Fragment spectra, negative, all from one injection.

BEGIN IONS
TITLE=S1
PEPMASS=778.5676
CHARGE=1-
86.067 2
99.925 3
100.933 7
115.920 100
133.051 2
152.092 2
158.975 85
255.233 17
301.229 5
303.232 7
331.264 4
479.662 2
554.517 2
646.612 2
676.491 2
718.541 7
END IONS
Unknown. RT 12.3 min. Energy setting: 25.

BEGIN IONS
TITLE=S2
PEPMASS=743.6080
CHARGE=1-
78.958 5
123.011 1
124.007 1
140.011 17 C2H7NO4P-
185.897 1
279.233 4 C18H31O2-
280.236 3
281.248 1
283.265 1 C18H35O2-
284.266 1
301.218 1
743.608 100 C42H84N2O6P- precursor
END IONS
[M-H]- of PE-Cer 40:1;O2, C42H85N2O6P. RT 12.2 min. Energy setting: 25.

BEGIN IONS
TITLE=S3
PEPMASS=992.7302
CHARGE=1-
89.023 16 C3H5O3-
101.024 22 C4H5O3-
103.122 6
112.985 42
113.023 8 C5H5O3-
119.034 11
121.972 7
143.035 8 C6H7O4-
161.045 8 C6H9O5-
179.055 14 C6H11O6-
255.233 8 C16H31O2-
301.209 18
303.234 11
497.290 8 C30H41O6-
551.681 8
622.615 19 C40H80NO3-
641.203 7
766.651 15
784.659 18 C50H88O6-•
799.269 8
946.720 100 C52H100NO13-
978.681 9
END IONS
C53H102NO15-; most likely C52H101NO13 as [M+HCOO]-. No structure assigned. Likely class: Sphingolipids. RT 12.3 min. Energy setting: 25.

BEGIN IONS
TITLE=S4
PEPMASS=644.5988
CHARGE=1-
161.145 1
235.206 6 C16H27O-
237.222 8 C16H29O-
261.222 5 C18H29O-
263.238 7 C18H31O-
264.233 1
266.249 2 C17H32NO-
345.316 4 C24H41O-
347.332 5 C24H43O-
362.343 6 C24H44NO-
363.327 5 C24H43O2-
364.358 5 C24H46NO-
365.342 4 C24H45O2-
388.359 30 C26H46NO-
390.374 21 C26H48NO-
404.353 5 C26H46NO2-
406.371 4
596.578 5 C41H74NO-
612.573 8 C41H74NO2-
614.588 14 C41H76NO2-
626.587 1
644.599 100 C42H78NO3- precursor
END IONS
Composition C42H78NO3-; not identified further. RT 12.3 min. Energy setting: 25.

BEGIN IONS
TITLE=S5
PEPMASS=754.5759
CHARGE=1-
140.011 1
279.233 100 C18H31O2-
301.218 1
307.264 8 C20H35O2-
309.282 1
335.295 2
474.335 4 C25H49NO5P-
492.346 10 C25H51NO6P-
754.577 35 C43H81NO7P- precursor
END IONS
[M-H]- of PE O-38:3, C43H82NO7P. RT 12.1 min. Energy setting: 25.

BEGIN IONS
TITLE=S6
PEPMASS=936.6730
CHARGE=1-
100.010 6
102.018 6
110.947 7
114.114 6
303.233 100 C20H31O2-
329.252 6
365.342 33 C24H45O2-
576.302 7
640.922 6
876.652 69
END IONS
Head-group and chain ions give phosphatidylcholine: PC 20:4_24:1, C52H94NO8P, [M+HCOO]-. Chain lengths come from the fragments; sn-positions and double-bond positions are open. RT 12.0 min. Energy setting: 25.

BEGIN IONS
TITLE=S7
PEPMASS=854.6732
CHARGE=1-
85.028 2
87.007 2
89.023 25
101.023 23
113.023 13 C5H5O3-
119.034 18 C4H7O4-
131.034 2
143.034 3
149.044 2
161.045 3
179.055 7 C6H11O6-
237.223 2
283.263 3
303.232 6 C20H31O2-
365.342 6 C24H45O2-
390.372 5
598.600 2
616.604 2
628.605 2
646.615 87 C42H80NO3-
794.569 4
808.668 100 C48H90NO8-
END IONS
Composition C49H92NO10-; not identified further. RT 12.3 min. Energy setting: 25.

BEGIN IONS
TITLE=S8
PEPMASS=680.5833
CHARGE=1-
110.939 4
168.046 4
208.122 3
264.234 6 C17H30NO-
267.235 4
301.204 5
301.237 6
364.356 16
365.342 51 C24H45O2-
380.355 6
381.341 4
406.368 16 C26H48NO2-
408.385 20 C26H50NO2-
420.385 48 C27H50NO2-
432.385 10 C28H50NO2-
626.590 8
634.579 100 C40H76NO4-
662.613 7
END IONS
Composition C41H78NO6-; not identified further. Likely class: Sphingolipids. RT 11.9 min. Energy setting: 25.

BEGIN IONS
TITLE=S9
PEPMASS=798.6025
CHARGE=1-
78.957 3
140.010 3
168.042 7 C4H11NO4P-
196.038 2
281.248 100 C18H33O2-
301.202 1
301.239 2
309.279 17 C20H37O2-
337.264 2
337.311 37 C22H41O2-
478.296 1
506.332 1
516.351 1
534.358 4 C27H53NO7P-
618.590 1
766.436 3
END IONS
PE 40:2, C45H86NO8P, [M-H]-; phosphatidylethanolamine by its class-specific fragments. Sum composition; the individual chains are not resolved. RT 12.2 min. Energy setting: 25.

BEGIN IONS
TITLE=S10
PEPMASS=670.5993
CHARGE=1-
202.005 1
211.814 2
253.218 2
267.233 7 C17H31O2-
301.215 3
301.249 2
324.328 2
325.311 6 C21H41O2-
339.329 2
366.337 1
368.353 10 C23H46NO2-
380.353 11 C24H46NO2-
382.369 3
394.371 3
588.575 4
606.581 4
624.594 100 C39H78NO4-
END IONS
Composition C40H80NO6-; not identified further. Likely class: Sphingolipids. RT 12.2 min. Energy setting: 25.

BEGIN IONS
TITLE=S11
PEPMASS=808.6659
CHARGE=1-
85.028 4
89.023 27
101.023 33 C4H5O3-
113.023 17 C5H5O3-
119.034 18 C4H7O4-
131.034 3
143.034 4 C6H7O4-
161.045 4 C6H9O5-
179.055 7 C6H11O6-
237.222 3
263.238 4
347.332 2
364.359 3
365.342 7 C24H45O2-
390.375 12 C26H48NO-
406.369 3
598.591 4
614.593 3
616.606 4
628.602 4
646.615 100 C42H80NO3-
808.668 51 C48H90NO8- precursor
END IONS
[M-H]- of HexCer 42:2;O2, C48H91NO8. RT 12.3 min. Energy setting: 25.

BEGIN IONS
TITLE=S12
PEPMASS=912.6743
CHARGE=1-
112.985 12
168.043 5 C4H11NO4P-
221.155 17 C14H21O2-
236.105 32 C9H19NO4P-
237.032 3
253.157 3
269.826 4
279.233 100 C18H31O2-
293.176 35 C17H25O4-
301.232 12
361.313 7
365.342 37 C24H45O2-
590.417 7
852.648 75 C49H91NO8P-
END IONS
[M+HCOO]- of PC 42:3, C50H94NO8P. RT 12.2 min. Energy setting: 25.

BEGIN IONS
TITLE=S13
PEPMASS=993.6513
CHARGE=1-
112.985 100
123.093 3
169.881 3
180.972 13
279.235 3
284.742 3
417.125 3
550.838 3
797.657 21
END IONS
No confident match or formula. RT 12.1 min. Energy setting: 25.

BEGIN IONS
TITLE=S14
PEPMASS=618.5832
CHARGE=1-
209.190 1
235.206 1
237.222 11 C16H29O-
263.238 10 C18H31O-
266.248 2 C17H32NO-
298.275 1
319.300 8 C22H39O-
336.327 9 C22H42NO-
337.311 7 C22H41O2-
347.332 1
362.343 39 C24H44NO-
364.359 1
365.343 1
378.338 7 C24H44NO2-
390.374 4 C26H48NO-
406.372 1
570.562 5 C39H72NO-
586.557 8 C39H72NO2-
588.573 13 C39H74NO2-
600.571 1
618.583 100 C40H76NO3- precursor
END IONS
Composition C40H76NO3-; not identified further. Likely class: Sphingolipids. RT 12.2 min. Energy setting: 25.

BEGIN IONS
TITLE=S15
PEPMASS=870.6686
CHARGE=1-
89.023 21 C3H5O3-
101.023 19 C4H5O3-
103.890 2
113.023 8
119.034 10 C4H7O4-
143.034 3
161.045 4
179.055 8 C6H11O6-
279.233 4
313.186 2
381.339 3
406.373 4
644.600 39 C42H78NO3-
662.610 11 C42H80NO4-
810.644 3
824.662 100 C48H90NO9-
824.843 3
END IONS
Composition C49H92NO11-; not identified further. Likely class: Sphingolipids. RT 12.0 min. Energy setting: 25.

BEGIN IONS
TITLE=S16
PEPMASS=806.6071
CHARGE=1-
130.978 3
162.892 4
255.233 11 C16H31O2-
259.243 6 C19H31-
281.247 3
283.262 7
285.260 5
301.232 6
303.233 100 C20H31O2-
304.237 3
329.249 69 C22H33O2-
357.279 24
357.674 3
466.332 4
494.362 11 C25H53NO6P-
502.371 3
520.378 18 C27H55NO6P-
628.527 8
746.567 14
760.623 6
806.608 93 C47H85NO7P- precursor
END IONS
C47H85NO7P-; most likely C47H86NO7P as [M-H]-. No structure assigned. Likely class: Glycerophospholipids. RT 11.9 min. Energy setting: 25.

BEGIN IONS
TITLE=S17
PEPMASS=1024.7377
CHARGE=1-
79.002 2
113.859 4
121.061 2
144.895 2
164.845 2
229.196 5 C17H25-
255.233 59 C16H31O2-
283.242 32 C21H31-
327.233 79 C22H31O2-
327.277 3
402.243 5 C27H32NO2-
458.266 4 C23H41NO6P-
714.508 9
1024.739 100 C61H103NO9P- precursor
END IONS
C61H103NO9P-; most likely C61H104NO9P as [M-H]-. No structure assigned. Likely class: Glycerophospholipids. RT 12.2 min. Energy setting: 25.
Candidates for C61H104NO9P [M-H]-, with the chance of each: CCC=CCC=CCC=CCC=CCC=CCC=CCCC(=O)OC(COC(=O)CCCCCCCCCCCCCCC)COP(=O)(O)OCCNC(=O)CCCCCCCC=CCC=CCCCCC (0.46) | CCC=CCC=CCC=CCC=CCC=CCC=CCCC(=O)OCC(COP(=O)(O)OCCNC(=O)CCCCCCCC=CCC=CCCCCC)OC(=O)CCCCCCCCCCCCCCC (0.11) | not listed (0.43)

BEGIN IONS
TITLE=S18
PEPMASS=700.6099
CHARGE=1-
77.998 1
78.958 3
96.968 1
101.023 1
281.248 6 C18H33O2-
301.209 2
332.281 2
338.344 3
339.327 16 C22H43O2-
380.352 4 C24H46NO2-
382.370 6
394.369 17 C25H48NO2-
406.370 3
410.364 1
453.485 1
600.574 4
636.596 2
654.605 100 C40H80NO5-
END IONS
Composition C41H82NO7-; not identified further. RT 12.0 min. Energy setting: 25.

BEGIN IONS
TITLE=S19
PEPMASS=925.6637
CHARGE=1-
112.985 100 C2H2NaO4-
301.205 1
797.654 22 C46H90N2O6P-
END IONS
Composition C49H95N2NaO10P-; not identified further. Another ion of the same compound would help confirm this. RT 11.9 min. Energy setting: 25.

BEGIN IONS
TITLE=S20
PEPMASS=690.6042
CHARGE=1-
110.932 2
138.157 1
161.145 1
235.210 1
237.222 3
244.222 2
261.223 2
263.237 3
301.218 3
345.317 2
362.342 2
363.325 2
364.358 2
388.359 11 C26H46NO-
390.375 4
404.352 1
596.581 2
612.575 3
614.586 6
644.599 100 C42H78NO3-
END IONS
Composition C43H80NO5-; not identified further. RT 12.3 min. Energy setting: 25.

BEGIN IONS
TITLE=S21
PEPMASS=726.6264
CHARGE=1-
101.023 2
133.096 1
279.233 5 C18H31O2-
281.250 2
301.221 4
364.358 5 C24H46NO-
365.343 17 C24H45O2-
406.366 5
408.386 7
420.385 15 C27H50NO2-
432.386 3
441.261 1
626.588 3
662.608 2
680.621 100 C42H82NO5-
END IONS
Composition C43H84NO7-; not identified further. Likely class: Sphingolipids. RT 11.9 min. Energy setting: 25.

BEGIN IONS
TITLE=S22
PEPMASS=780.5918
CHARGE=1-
205.196 1
259.243 7 C19H31-
279.233 12 C18H31O2-
303.233 100 C20H31O2-
335.296 1
476.352 5 C25H51NO5P-
494.361 16 C25H53NO6P-
780.591 41 C45H83NO7P- precursor
END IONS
C45H83NO7P-; most likely C45H84NO7P as [M-H]-. No structure assigned. Likely class: Glycerophospholipids. RT 12.0 min. Energy setting: 25.

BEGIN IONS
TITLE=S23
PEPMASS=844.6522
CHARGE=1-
89.023 17
101.023 18 C4H5O3-
113.023 9
119.034 9 C4H7O4-
131.034 2
143.034 3
149.044 1
161.045 3
179.055 7 C6H11O6-
279.232 6
280.265 2
301.240 2
309.316 2
355.321 4
380.354 2
618.583 35 C40H76NO3-
636.594 12 C40H78NO4-
784.638 11
798.647 100 C46H88NO9-
END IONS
Composition C47H90NO11-; not identified further. RT 12.0 min. Energy setting: 25.

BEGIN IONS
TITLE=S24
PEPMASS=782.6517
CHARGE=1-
85.028 3
86.960 2
89.023 28
101.023 35 C4H5O3-
113.023 18 C5H5O3-
119.034 20 C4H7O4-
131.033 2
143.034 5 C6H7O4-
161.045 5 C6H9O5-
179.055 8 C6H11O6-
237.222 2
263.237 3
301.212 3
338.344 4
339.327 7 C22H43O2-
364.359 10 C24H46NO-
380.354 3
572.577 4
590.589 5 C39H76NO2-
602.585 2
620.599 100 C40H78NO3-
782.652 63 C46H88NO8- precursor
END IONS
[M-H]- of HexCer 40:1;O2, C46H89NO8. RT 12.3 min. Energy setting: 25.

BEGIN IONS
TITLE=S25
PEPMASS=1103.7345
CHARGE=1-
112.984 2
187.963 2
229.196 5 C17H25-
255.233 19 C16H31O2-
283.243 40 C21H31-
283.276 3
298.725 2
301.230 4
327.233 100 C22H31O2-
331.882 2
350.875 2
391.436 2
793.506 3
1091.774 2
1103.733 36 C66H104O11P- precursor
END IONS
C66H104O11P-; most likely C66H105O11P as [M-H]-. No structure assigned. Likely class: Glycerophospholipids. RT 12.0 min. Energy setting: 25.
Candidates for C66H105O11P [M-H]-, with the chance of each: CCC=CCC=CCC=CCC=CCC=CCC=CCCC(=O)OCC(COP(=O)(O)OCC(CO)OC(=O)CCCCCCCCCCCCCCC)OC(=O)CCC=CCC=CCC=CCC=CCC=CCC=CCC (0.42) | CCC=CCC=CCC=CCC=CCC=CCC=CCCC(=O)OC(CO)COP(=O)(O)OCC(COC(=O)CCCCCCCCCCCCCCC)OC(=O)CCC=CCC=CCC=CCC=CCC=CCC=CCC (0.19) | CCC=CCC=CCC=CCC=CCC=CCC=CCCC(=O)OCC(COP(=O)(O)OCC(CO)OC(=O)CCCCCCCC=CCC=CCC=CCC)OC(=O)CCCCCCCCCC=CCC=CCC=CCC (0.10) | CCC=CCC=CCC=CCC=CCC=CCC=CCCC(=O)OC(COC(=O)CCCC=CCC=CCC=CCC=CCC=CCC)COP(=O)(O)OCC(CO)OC(=O)CCCCCCCC=CCCCCCCCC (0.04) | CCC=CCC=CCC=CCC=CCC=CCC=CCCC(=O)OC(COC(=O)CCCCCCCC=CCCCCCCCC)COP(=O)(O)OCC(CO)OC(=O)CCCC=CCC=CCC=CCC=CCC=CCC (0.03) | not listed (0.22)

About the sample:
Mass spectrometer: Thermo Q Exactive Plus Orbitrap
Method: negative mode, reversed phase C18
Run type: pooled QC
Sample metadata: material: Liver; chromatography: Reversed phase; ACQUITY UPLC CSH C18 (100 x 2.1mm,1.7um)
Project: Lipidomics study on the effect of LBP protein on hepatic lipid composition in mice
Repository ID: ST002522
